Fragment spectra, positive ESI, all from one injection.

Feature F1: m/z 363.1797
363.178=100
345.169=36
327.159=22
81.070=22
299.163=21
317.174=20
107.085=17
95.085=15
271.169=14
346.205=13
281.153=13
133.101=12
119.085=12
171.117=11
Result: Composition C20H27O6+; not identified further. Retention time: 389 s.
Peak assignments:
363.178 C20H27O6+ (precursor)
345.169 C20H25O5+
327.159 C20H23O4+
317.174 C19H25O4+
299.163 C19H23O3+
281.153 C19H21O2+
271.169 C18H23O2+
171.117 C13H15+
119.085 C9H11+
107.085 C8H11+
95.085 C7H11+
81.070 C6H9+

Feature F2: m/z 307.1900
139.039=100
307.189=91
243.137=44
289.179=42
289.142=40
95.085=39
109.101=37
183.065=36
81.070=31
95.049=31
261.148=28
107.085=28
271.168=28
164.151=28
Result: Composition C18H27O4+; not identified further. Retention time: 390 s.
Peak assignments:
307.189 C18H27O4+ (precursor)
289.179 C18H25O3+
271.168 C18H23O2+
261.148 C16H21O3+
243.137 C16H19O2+
183.065 C9H11O4+
139.039 C7H7O3+
109.101 C8H13+
107.085 C8H11+
95.085 C7H11+
95.049 C6H7O+
81.070 C6H9+

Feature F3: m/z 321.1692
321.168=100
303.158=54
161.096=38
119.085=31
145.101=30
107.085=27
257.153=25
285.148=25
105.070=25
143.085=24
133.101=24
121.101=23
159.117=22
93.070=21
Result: Ion C18H25O5+, likely [M+H]+ of C18H24O5; structure open. Retention time: 391 s.
Peak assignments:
321.168 C18H25O5+ (precursor)
303.158 C18H23O4+
285.148 C18H21O3+
257.153 C17H21O2+
161.096 C11H13O+
143.085 C11H11+
119.085 C9H11+
107.085 C8H11+
105.070 C8H9+
93.070 C7H9+
